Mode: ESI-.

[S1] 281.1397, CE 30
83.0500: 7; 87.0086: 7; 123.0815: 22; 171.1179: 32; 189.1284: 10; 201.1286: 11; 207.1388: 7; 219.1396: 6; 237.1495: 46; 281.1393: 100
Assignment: Likely formula C15H22O5 ([M-H]-, ion C15H21O5-). Likely class: Prenol lipids. (p = 0.98). Retention 6.0 min.
Ranked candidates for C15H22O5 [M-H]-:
CC(C=CC1(O)C2(C)COC1(C)CC(O)C2)=CC(=O)O (0.43)
CC(C=CC1CC2(CO2)CC(CC(=O)O)O1)=CCCO (0.09)
other (0.48)
Assigned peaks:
83.0500: C5H7O-
87.0086: C3H3O3-
123.0815: C8H11O-
171.1179: C13H15-
189.1284: C13H17O- (loss of C2H4O4)
201.1286: C14H17O- (loss of CH4O4)
207.1388: C13H19O2- (loss of C2H2O3)
219.1396: C14H19O2- (loss of CH2O3)
237.1495: C14H21O3- (loss of CO2)
281.1393: C15H21O5- precursor

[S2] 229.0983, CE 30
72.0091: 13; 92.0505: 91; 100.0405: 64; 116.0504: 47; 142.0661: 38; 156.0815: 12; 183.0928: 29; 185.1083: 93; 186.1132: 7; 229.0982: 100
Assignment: Tetrahydroharman-3-carboxylic acid, C13H14N2O2, [M-H]-, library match (level 2). SMILES CC1NC(C(=O)O)Cc2c1[nH]c1ccccc21. Class: Alkaloids and derivatives > Harmala alkaloids. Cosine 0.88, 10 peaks. Retention 6.0 min.
Assigned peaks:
72.0091: C2H2NO2-
92.0505: C6H6N-
100.0405: C4H6NO2-
116.0504: C8H6N-
142.0661: C10H8N- (loss of C3H5NO2)
156.0815: C11H10N- (loss of C2H3NO2)
183.0928: C12H11N2- (loss of CH2O2)
185.1083: C12H13N2- (loss of CO2)
229.0982: C13H13N2O2- precursor

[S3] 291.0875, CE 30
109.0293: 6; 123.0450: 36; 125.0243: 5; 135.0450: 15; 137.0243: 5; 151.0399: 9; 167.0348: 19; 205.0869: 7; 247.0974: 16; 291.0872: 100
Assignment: Ion formula C15H15O6-; adduct and structure open. (p = 1.00). Retention 6.0 min.
Assigned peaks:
109.0293: C6H5O2-
123.0450: C7H7O2-
125.0243: C6H5O3-
135.0450: C8H7O2-
137.0243: C7H5O3-
151.0399: C8H7O3-
167.0348: C8H7O4-
205.0869: C12H13O3- (loss of C3H2O3)
247.0974: C14H15O4- (loss of CO2)
291.0872: C15H15O6- precursor

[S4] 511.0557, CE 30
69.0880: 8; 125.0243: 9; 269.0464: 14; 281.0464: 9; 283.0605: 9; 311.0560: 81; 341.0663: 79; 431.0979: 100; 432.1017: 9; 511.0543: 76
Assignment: Likely formula C21H20O13S ([M-H]-, ion C21H19O13S-). (p = 0.99). Retention 6.0 min.
Assigned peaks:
125.0243: C6H5O3-
281.0464: C16H9O5-
283.0605: C16H11O5-
311.0560: C17H11O6-
341.0663: C18H13O7-
431.0979: C21H19O10- (loss of SO3)
511.0543: C21H19O13S- precursor

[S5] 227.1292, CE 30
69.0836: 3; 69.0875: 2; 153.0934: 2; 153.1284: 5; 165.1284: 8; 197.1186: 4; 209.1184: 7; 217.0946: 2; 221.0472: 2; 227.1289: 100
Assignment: Ion formula C12H19O4-; adduct and structure open. (p = 1.00). Retention 6.0 min.
Assigned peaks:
153.1284: C10H17O- (loss of C2H2O3)
165.1284: C11H17O- (loss of CH2O3)
197.1186: C11H17O3- (loss of CH2O)
209.1184: C12H17O3- (loss of H2O)
227.1289: C12H19O4- precursor

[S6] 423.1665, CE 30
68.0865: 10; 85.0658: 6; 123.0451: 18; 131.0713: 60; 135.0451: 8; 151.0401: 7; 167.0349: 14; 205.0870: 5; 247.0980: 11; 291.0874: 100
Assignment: Best ion formula, uncertain: C21H27O9-. (p = 0.65). Retention 6.1 min.
Assigned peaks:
85.0658: C5H9O-
123.0451: C7H7O2-
131.0713: C6H11O3-
135.0451: C8H7O2-
151.0401: C8H7O3-
167.0349: C8H7O4-
205.0870: C12H13O3-
247.0980: C14H15O4-
291.0874: C15H15O6-

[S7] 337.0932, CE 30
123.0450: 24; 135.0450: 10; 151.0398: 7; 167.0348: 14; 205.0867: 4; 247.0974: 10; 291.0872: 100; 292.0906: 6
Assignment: Level 3: related to the [M+HCOO]- ion of epicatechin, Oc1cc(O)c2c(c1)OC(c1ccc(O)c(O)c1)C(O)C2, with +H2 (+2.0157 Da). 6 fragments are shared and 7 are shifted. So [M+HCOO]- of C15H16O6. The formula is firmer than the structure. Retention 6.1 min.
Assigned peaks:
123.0450: C7H7O2-
135.0450: C8H7O2-
151.0398: C8H7O3-
167.0348: C8H7O4-
205.0867: C12H13O3-
247.0974: C14H15O4- (loss of C2H2O4)
291.0872: C15H15O6- (loss of CH2O2)

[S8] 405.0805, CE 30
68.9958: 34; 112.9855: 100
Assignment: Ion formula C17H18NaO10-; adduct and structure open. This ion alone may not settle the call. (p = 0.94). Retention 6.1 min.
Assigned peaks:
68.9958: CH2NaO2-
112.9855: C2H2NaO4-

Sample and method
Acquired on: Thermo Scientific Q Exactive Plus
Accession: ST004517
